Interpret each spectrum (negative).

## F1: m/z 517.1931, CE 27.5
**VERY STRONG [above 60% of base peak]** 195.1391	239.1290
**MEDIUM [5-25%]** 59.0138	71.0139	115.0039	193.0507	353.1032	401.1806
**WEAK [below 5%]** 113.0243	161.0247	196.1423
Ion C23H33O13-, likely [M-H]- of C23H34O13; structure open.
Peak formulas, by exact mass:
  353.1032 = C20H17O6- loss of C3H16O7
  239.1290 = C13H19O4-
  195.1391 = C12H19O2-
  193.0507 = C10H9O4-
  161.0247 = C9H5O3-
  115.0039 = C4H3O4-
  113.0243 = C5H5O3-
  71.0139 = C3H3O2-
  59.0138 = C2H3O2-

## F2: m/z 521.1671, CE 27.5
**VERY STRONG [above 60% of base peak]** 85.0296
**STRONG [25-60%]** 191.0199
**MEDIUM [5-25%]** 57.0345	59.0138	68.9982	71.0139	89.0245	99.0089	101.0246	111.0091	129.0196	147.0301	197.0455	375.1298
Ion C25H29O12-, likely [M-H]- of C25H30O12; structure open.
Peak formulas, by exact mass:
  375.1298 = C16H23O10- loss of C9H6O2
  197.0455 = C9H9O5-
  191.0199 = C6H7O7-
  147.0301 = C5H7O5-
  129.0196 = C5H5O4-
  111.0091 = C5H3O3-
  101.0246 = C4H5O3-
  99.0089 = C4H3O3-
  89.0245 = C3H5O3-
  85.0296 = C4H5O2-
  71.0139 = C3H3O2-
  68.9982 = C3HO2-
  59.0138 = C2H3O2-
  57.0345 = C3H5O-

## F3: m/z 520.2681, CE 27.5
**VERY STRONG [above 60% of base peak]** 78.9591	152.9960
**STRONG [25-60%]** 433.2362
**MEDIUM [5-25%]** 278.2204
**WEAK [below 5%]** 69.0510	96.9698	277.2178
Ion C24H43NO9P-, likely [M-H]- of C24H44NO9P; structure open.
Peak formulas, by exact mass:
  433.2362 = C21H38O7P- loss of C3H5NO2
  277.2178 = C18H29O2-
  152.9960 = C3H6O5P-
  96.9698 = H2O4P-
  78.9591 = O3P-

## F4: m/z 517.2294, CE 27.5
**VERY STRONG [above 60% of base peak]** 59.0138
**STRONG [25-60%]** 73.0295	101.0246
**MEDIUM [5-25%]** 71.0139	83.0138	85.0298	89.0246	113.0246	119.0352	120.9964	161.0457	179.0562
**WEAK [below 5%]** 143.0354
Ion formula C24H37O12-; adduct and structure open.
Peak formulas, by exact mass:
  179.0562 = C6H11O6-
  161.0457 = C6H9O5-
  119.0352 = C4H7O4-
  113.0246 = C5H5O3-
  101.0246 = C4H5O3-
  89.0246 = C3H5O3-
  85.0298 = C4H5O2-
  83.0138 = C4H3O2-
  73.0295 = C3H5O2-
  71.0139 = C3H3O2-
  59.0138 = C2H3O2-

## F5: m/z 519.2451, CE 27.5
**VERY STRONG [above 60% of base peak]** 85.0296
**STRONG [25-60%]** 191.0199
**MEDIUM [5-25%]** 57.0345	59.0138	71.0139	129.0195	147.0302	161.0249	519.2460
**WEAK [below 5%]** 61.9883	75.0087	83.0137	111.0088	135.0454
Ion C24H39O12-, likely [M-H]- of C24H40O12; structure open.
Peak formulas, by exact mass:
  519.2460 = precursor
  191.0199 = C6H7O7-
  161.0249 = C9H5O3-
  147.0302 = C5H7O5-
  129.0195 = C5H5O4-
  111.0088 = C5H3O3-
  85.0296 = C4H5O2-
  71.0139 = C3H3O2-
  59.0138 = C2H3O2-
  57.0345 = C3H5O-

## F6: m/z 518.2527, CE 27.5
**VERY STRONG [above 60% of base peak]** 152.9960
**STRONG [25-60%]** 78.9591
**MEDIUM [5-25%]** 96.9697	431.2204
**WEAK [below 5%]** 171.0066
Lipid LPS 18:3 (C24H42NO9P, [M-H]-); chains and positions are not fixed.
Peak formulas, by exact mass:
  431.2204 = C21H36O7P- loss of C3H5NO2
  171.0066 = C3H8O6P-
  152.9960 = C3H6O5P-
  96.9697 = H2O4P-
  78.9591 = O3P-

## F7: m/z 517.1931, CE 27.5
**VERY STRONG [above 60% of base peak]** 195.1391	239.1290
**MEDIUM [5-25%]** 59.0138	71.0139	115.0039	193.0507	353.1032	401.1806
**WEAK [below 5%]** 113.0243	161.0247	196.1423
Ion C23H33O13-, likely [M-H]- of C23H34O13; structure open.
Peak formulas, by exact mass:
  353.1032 = C20H17O6- loss of C3H16O7
  239.1290 = C13H19O4-
  195.1391 = C12H19O2-
  193.0507 = C10H9O4-
  161.0247 = C9H5O3-
  115.0039 = C4H3O4-
  113.0243 = C5H5O3-
  71.0139 = C3H3O2-
  59.0138 = C2H3O2-

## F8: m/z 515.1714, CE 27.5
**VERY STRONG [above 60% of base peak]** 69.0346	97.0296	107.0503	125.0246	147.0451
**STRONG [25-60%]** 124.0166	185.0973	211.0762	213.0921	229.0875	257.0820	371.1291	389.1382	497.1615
Ion formula probably C30H27O8-.
Peak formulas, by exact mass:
  497.1615 = C30H25O7- loss of H2O
  371.1291 = C24H19O4- loss of C6H8O4
  257.0820 = C15H13O4-
  229.0875 = C14H13O3-
  213.0921 = C14H13O2-
  211.0762 = C14H11O2-
  185.0973 = C13H13O-
  147.0451 = C9H7O2-
  125.0246 = C6H5O3-
  124.0166 = C6H4O3-•
  107.0503 = C7H7O-
  97.0296 = C5H5O2-
  69.0346 = C4H5O-

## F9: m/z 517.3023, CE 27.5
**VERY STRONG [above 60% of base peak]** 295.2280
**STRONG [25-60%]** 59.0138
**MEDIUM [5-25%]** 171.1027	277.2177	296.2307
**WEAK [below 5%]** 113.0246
Ion formula C26H45O10-; adduct and structure open.
Peak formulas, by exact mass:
  295.2280 = C18H31O3-
  277.2177 = C18H29O2-
  171.1027 = C9H15O3-
  59.0138 = C2H3O2-

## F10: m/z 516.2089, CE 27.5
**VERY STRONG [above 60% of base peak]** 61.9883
The ion is best explained as C23H34NO12-.

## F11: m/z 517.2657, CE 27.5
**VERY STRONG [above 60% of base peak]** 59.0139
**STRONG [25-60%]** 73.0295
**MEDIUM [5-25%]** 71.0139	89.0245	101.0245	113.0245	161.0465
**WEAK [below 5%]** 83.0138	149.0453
Ion formula C25H41O11-; adduct and structure open.
Peak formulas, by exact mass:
  161.0465 = C6H9O5-
  113.0245 = C5H5O3-
  101.0245 = C4H5O3-
  89.0245 = C3H5O3-
  83.0138 = C4H3O2-
  73.0295 = C3H5O2-
  71.0139 = C3H3O2-
  59.0139 = C2H3O2-

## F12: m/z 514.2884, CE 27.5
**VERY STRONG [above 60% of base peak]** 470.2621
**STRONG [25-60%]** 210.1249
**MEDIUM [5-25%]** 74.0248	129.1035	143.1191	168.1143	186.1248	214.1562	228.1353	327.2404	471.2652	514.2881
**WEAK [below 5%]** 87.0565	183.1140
Ion C23H40N5O8-, likely [M-H]- of C23H41N5O8; structure open.
Peak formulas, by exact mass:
  514.2881 = precursor
  470.2621 = C21H36N5O7- loss of C2H4O
  327.2404 = C16H31N4O3- loss of C7H9NO5
  228.1353 = C10H18N3O3-
  214.1562 = C10H20N3O2-
  210.1249 = C10H16N3O2-
  186.1248 = C8H16N3O2-
  168.1143 = C8H14N3O-
  143.1191 = C7H15N2O-
  129.1035 = C6H13N2O-
  87.0565 = C3H7N2O-
  74.0248 = C2H4NO2-

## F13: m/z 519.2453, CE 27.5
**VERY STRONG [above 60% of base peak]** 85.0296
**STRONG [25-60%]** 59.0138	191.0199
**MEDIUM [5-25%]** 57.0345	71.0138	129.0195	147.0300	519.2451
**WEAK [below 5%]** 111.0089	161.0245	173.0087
Ion C24H39O12-, likely [M-H]- of C24H40O12; structure open.
Peak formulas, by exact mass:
  519.2451 = precursor
  191.0199 = C6H7O7-
  147.0300 = C5H7O5-
  129.0195 = C5H5O4-
  111.0089 = C5H3O3-
  85.0296 = C4H5O2-
  71.0138 = C3H3O2-
  59.0138 = C2H3O2-
  57.0345 = C3H5O-

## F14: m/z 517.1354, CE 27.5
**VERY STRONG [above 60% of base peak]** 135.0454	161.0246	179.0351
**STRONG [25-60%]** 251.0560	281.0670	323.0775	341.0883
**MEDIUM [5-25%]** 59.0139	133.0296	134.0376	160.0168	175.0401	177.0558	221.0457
Ion formula C25H25O12-; adduct and structure open.
Peak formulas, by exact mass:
  341.0883 = C15H17O9- loss of C10H8O3
  323.0775 = C15H15O8- loss of C10H10O4
  281.0670 = C13H13O7-
  251.0560 = C12H11O6-
  221.0457 = C11H9O5-
  179.0351 = C9H7O4-
  177.0558 = C10H9O3-
  175.0401 = C10H7O3-
  161.0246 = C9H5O3-
  135.0454 = C8H7O2-
  134.0376 = C8H6O2-•
  133.0296 = C8H5O2-
  59.0139 = C2H3O2-

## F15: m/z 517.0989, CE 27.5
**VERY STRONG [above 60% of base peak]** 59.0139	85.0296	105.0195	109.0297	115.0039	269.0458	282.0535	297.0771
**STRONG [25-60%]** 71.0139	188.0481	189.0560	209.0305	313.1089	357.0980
Ion formula C24H21O13-; adduct and structure open.
Peak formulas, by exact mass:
  357.0980 = C19H17O7- loss of C5H4O6
  313.1089 = C18H17O5-
  297.0771 = C17H13O5-
  282.0535 = C16H10O5-•
  269.0458 = C15H9O5-
  209.0305 = C6H9O8-
  189.0560 = C11H9O3-
  188.0481 = C11H8O3-•
  115.0039 = C4H3O4-
  109.0297 = C6H5O2-
  105.0195 = C3H5O4-
  85.0296 = C4H5O2-
  71.0139 = C3H3O2-
  59.0139 = C2H3O2-

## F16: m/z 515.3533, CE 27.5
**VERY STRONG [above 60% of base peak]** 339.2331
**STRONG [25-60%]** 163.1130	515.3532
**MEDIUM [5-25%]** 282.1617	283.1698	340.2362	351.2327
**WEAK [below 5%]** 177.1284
Ion C35H47O3-, likely [M-H]- of C35H48O3; structure open.
Peak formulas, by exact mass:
  515.3532 = precursor
  351.2327 = C24H31O2- loss of C11H16O
  339.2331 = C23H31O2- loss of C12H16O
  283.1698 = C19H23O2-
  177.1284 = C12H17O-
  163.1130 = C11H15O-

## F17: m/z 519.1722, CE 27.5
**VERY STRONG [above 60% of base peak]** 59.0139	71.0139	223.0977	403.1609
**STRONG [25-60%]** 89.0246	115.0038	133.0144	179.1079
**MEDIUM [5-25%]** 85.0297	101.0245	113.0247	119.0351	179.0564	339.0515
Ion formula C22H31O14-; adduct and structure open.
Peak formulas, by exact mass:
  403.1609 = C18H27O10- loss of C4H4O4
  223.0977 = C12H15O4-
  179.1079 = C11H15O2-
  179.0564 = C6H11O6-
  133.0144 = C4H5O5-
  119.0351 = C4H7O4-
  115.0038 = C4H3O4-
  113.0247 = C5H5O3-
  101.0245 = C4H5O3-
  89.0246 = C3H5O3-
  85.0297 = C4H5O2-
  71.0139 = C3H3O2-
  59.0139 = C2H3O2-

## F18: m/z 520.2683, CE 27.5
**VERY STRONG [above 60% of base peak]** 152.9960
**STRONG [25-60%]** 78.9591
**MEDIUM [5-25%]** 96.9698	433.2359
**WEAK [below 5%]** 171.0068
Ion C24H43NO9P-, likely [M-H]- of C24H44NO9P; structure open. Likely class: Glycerophospholipids.
Peak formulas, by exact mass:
  433.2359 = C21H38O7P- loss of C3H5NO2
  171.0068 = C3H8O6P-
  152.9960 = C3H6O5P-
  96.9698 = H2O4P-
  78.9591 = O3P-

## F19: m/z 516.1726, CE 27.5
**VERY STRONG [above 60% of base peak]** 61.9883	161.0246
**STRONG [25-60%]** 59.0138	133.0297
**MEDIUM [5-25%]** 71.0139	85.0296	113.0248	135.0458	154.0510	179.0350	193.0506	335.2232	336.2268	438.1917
Formula only (level 4): ion C22H30NO13-; adduct uncertain.
Peak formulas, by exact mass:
  193.0506 = C10H9O4-
  179.0350 = C9H7O4-
  161.0246 = C9H5O3-
  154.0510 = C7H8NO3-
  135.0458 = C8H7O2-
  133.0297 = C8H5O2-
  113.0248 = C5H5O3-
  85.0296 = C4H5O2-
  71.0139 = C3H3O2-
  59.0138 = C2H3O2-

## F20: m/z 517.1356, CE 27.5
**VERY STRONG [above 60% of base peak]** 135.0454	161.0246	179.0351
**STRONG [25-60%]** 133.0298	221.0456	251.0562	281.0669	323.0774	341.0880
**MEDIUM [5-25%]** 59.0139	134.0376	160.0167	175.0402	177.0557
Ion C25H25O12-, likely [M-H]- of C25H26O12; structure open.
Peak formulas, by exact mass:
  341.0880 = C15H17O9- loss of C10H8O3
  323.0774 = C15H15O8- loss of C10H10O4
  281.0669 = C13H13O7-
  251.0562 = C12H11O6-
  221.0456 = C11H9O5-
  179.0351 = C9H7O4-
  177.0557 = C10H9O3-
  175.0402 = C10H7O3-
  161.0246 = C9H5O3-
  135.0454 = C8H7O2-
  134.0376 = C8H6O2-•
  133.0298 = C8H5O2-
  59.0139 = C2H3O2-

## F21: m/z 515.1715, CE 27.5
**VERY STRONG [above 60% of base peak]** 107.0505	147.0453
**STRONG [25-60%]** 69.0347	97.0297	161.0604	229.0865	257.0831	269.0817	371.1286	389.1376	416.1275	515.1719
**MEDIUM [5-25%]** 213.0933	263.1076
Ion formula C30H27O8-; adduct and structure open.
Peak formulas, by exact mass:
  515.1719 = precursor
  416.1275 = C25H20O6-•
  371.1286 = C24H19O4- loss of C6H8O4
  269.0817 = C16H13O4-
  263.1076 = C18H15O2-
  257.0831 = C15H13O4-
  229.0865 = C14H13O3-
  213.0933 = C14H13O2-
  161.0604 = C10H9O2-
  147.0453 = C9H7O2-
  107.0505 = C7H7O-
  97.0297 = C5H5O2-
  69.0347 = C4H5O-

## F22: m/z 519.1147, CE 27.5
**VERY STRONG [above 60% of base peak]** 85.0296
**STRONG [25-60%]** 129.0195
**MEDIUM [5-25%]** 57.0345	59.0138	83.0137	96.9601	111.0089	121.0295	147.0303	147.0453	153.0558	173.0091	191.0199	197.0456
Ion C24H23O13-, likely [M-H]- of C24H24O13; structure open.
Peak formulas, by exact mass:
  197.0456 = C9H9O5-
  191.0199 = C6H7O7-
  173.0091 = C6H5O6-
  153.0558 = C8H9O3-
  147.0453 = C9H7O2-
  147.0303 = C5H7O5-
  129.0195 = C5H5O4-
  121.0295 = C7H5O2-
  111.0089 = C5H3O3-
  85.0296 = C4H5O2-
  83.0137 = C4H3O2-
  59.0138 = C2H3O2-
  57.0345 = C3H5O-

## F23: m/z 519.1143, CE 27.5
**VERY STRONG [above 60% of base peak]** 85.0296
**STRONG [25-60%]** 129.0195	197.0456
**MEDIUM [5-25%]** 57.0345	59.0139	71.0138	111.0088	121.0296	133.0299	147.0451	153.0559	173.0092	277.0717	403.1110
Ion C24H23O13-, likely [M-H]- of C24H24O13; structure open.
Peak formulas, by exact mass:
  277.0717 = C14H13O6-
  197.0456 = C9H9O5-
  173.0092 = C6H5O6-
  153.0559 = C8H9O3-
  147.0451 = C9H7O2-
  133.0299 = C8H5O2-
  129.0195 = C5H5O4-
  121.0296 = C7H5O2-
  111.0088 = C5H3O3-
  85.0296 = C4H5O2-
  71.0138 = C3H3O2-
  59.0139 = C2H3O2-
  57.0345 = C3H5O-

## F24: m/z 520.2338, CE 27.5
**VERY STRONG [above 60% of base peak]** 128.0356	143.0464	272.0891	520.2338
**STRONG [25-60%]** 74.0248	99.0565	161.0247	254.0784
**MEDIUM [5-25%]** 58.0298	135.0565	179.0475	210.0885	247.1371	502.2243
Ion C22H38N3O9S-, likely [M-H]- of C22H39N3O9S; structure open. Likely class: Carboxylic acids and derivatives.
Peak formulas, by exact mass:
  520.2338 = precursor
  502.2243 = C22H36N3O8S- loss of H2O
  272.0891 = C10H14N3O6-
  254.0784 = C10H12N3O5-
  210.0885 = C9H12N3O3-
  161.0247 = C9H5O3-
  143.0464 = C5H7N2O3-
  135.0565 = C7H7N2O-
  128.0356 = C5H6NO3-
  99.0565 = C4H7N2O-
  74.0248 = C2H4NO2-
  58.0298 = C2H4NO-

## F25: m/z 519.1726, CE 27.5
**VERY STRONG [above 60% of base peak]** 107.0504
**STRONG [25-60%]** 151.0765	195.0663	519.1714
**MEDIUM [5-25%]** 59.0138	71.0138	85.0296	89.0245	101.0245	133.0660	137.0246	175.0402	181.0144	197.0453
Ion formula C22H31O14-; adduct and structure open.
Peak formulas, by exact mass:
  519.1714 = precursor
  197.0453 = C9H9O5-
  195.0663 = C10H11O4-
  181.0144 = C8H5O5-
  175.0402 = C10H7O3-
  151.0765 = C9H11O2-
  137.0246 = C7H5O3-
  133.0660 = C9H9O-
  107.0504 = C7H7O-
  101.0245 = C4H5O3-
  89.0245 = C3H5O3-
  85.0296 = C4H5O2-
  71.0138 = C3H3O2-
  59.0138 = C2H3O2-

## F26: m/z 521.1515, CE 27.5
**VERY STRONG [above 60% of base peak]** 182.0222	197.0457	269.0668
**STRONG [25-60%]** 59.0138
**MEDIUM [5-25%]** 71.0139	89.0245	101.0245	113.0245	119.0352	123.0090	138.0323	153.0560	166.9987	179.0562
Ion formula C21H29O15-; adduct and structure open.
Peak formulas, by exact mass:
  269.0668 = C12H13O7-
  197.0457 = C9H9O5-
  182.0222 = C8H6O5-•
  179.0562 = C6H11O6-
  153.0560 = C8H9O3-
  119.0352 = C4H7O4-
  113.0245 = C5H5O3-
  101.0245 = C4H5O3-
  89.0245 = C3H5O3-
  71.0139 = C3H3O2-
  59.0138 = C2H3O2-

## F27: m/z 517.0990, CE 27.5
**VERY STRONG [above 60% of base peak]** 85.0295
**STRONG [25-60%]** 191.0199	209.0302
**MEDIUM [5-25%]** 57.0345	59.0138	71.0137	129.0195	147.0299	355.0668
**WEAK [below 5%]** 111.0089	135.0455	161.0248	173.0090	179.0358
Ion C24H21O13-, likely [M-H]- of C24H22O13; structure open. Likely class: Organooxygen compounds.
Peak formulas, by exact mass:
  355.0668 = C15H15O10- loss of C9H6O3
  209.0302 = C6H9O8-
  191.0199 = C6H7O7-
  179.0358 = C9H7O4-
  147.0299 = C5H7O5-
  135.0455 = C8H7O2-
  129.0195 = C5H5O4-
  111.0089 = C5H3O3-
  85.0295 = C4H5O2-
  71.0137 = C3H3O2-
  59.0138 = C2H3O2-
  57.0345 = C3H5O-

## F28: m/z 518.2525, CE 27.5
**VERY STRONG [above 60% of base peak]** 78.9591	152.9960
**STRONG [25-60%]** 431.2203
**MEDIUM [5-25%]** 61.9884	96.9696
Lipid LPS 18:3 (C24H42NO9P, [M-H]-); chains and positions are not fixed.
Peak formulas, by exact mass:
  431.2203 = C21H36O7P- loss of C3H5NO2
  152.9960 = C3H6O5P-
  96.9696 = H2O4P-
  78.9591 = O3P-

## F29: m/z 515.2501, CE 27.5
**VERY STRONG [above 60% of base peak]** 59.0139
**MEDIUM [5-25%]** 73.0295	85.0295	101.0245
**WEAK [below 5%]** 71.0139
Ion formula probably C25H39O11-.
Peak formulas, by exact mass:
  101.0245 = C4H5O3-
  85.0295 = C4H5O2-
  73.0295 = C3H5O2-
  71.0139 = C3H3O2-
  59.0139 = C2H3O2-

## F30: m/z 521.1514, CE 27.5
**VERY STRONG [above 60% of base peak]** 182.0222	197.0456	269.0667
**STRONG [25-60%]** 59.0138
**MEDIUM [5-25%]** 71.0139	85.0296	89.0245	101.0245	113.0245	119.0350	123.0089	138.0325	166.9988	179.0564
Ion formula C21H29O15-; adduct and structure open. Likely class: Tannins.
Peak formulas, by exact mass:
  269.0667 = C12H13O7-
  197.0456 = C9H9O5-
  182.0222 = C8H6O5-•
  179.0564 = C6H11O6-
  138.0325 = C7H6O3-•
  119.0350 = C4H7O4-
  113.0245 = C5H5O3-
  101.0245 = C4H5O3-
  89.0245 = C3H5O3-
  85.0296 = C4H5O2-
  71.0139 = C3H3O2-
  59.0138 = C2H3O2-

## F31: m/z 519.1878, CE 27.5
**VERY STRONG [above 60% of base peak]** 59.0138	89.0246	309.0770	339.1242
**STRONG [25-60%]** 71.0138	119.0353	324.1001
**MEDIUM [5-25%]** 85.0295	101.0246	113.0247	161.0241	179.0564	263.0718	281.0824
Ion C26H31O11-, likely [M-H]- of C26H32O11; structure open.
Peak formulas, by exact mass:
  339.1242 = C20H19O5- loss of C6H12O6
  324.1001 = C19H16O5-•
  309.0770 = C18H13O5-
  281.0824 = C17H13O4-
  263.0718 = C17H11O3-
  179.0564 = C6H11O6-
  161.0241 = C9H5O3-
  119.0353 = C4H7O4-
  113.0247 = C5H5O3-
  101.0246 = C4H5O3-
  89.0246 = C3H5O3-
  85.0295 = C4H5O2-
  71.0138 = C3H3O2-
  59.0138 = C2H3O2-

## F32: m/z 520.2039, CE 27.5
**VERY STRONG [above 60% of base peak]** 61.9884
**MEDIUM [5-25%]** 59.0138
Level 4: C22H34NO13-.
Peak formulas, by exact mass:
  59.0138 = C2H3O2-

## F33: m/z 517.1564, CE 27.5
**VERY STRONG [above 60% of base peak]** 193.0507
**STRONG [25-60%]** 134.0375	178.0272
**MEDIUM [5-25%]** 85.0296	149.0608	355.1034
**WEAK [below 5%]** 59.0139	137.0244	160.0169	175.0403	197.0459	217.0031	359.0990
Ion C22H29O14-, likely [M-H]- of C22H30O14; structure open.
Peak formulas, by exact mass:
  355.1034 = C16H19O9- loss of C6H10O5
  193.0507 = C10H9O4-
  178.0272 = C9H6O4-•
  149.0608 = C9H9O2-
  134.0375 = C8H6O2-•
  85.0296 = C4H5O2-
  59.0139 = C2H3O2-

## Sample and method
Source given for the study: Leonurus japonicus
Instrument: Q Exactive
Dataset: Reference metabolome of Leonurus japonicus, several tissues, redundant spectra removed
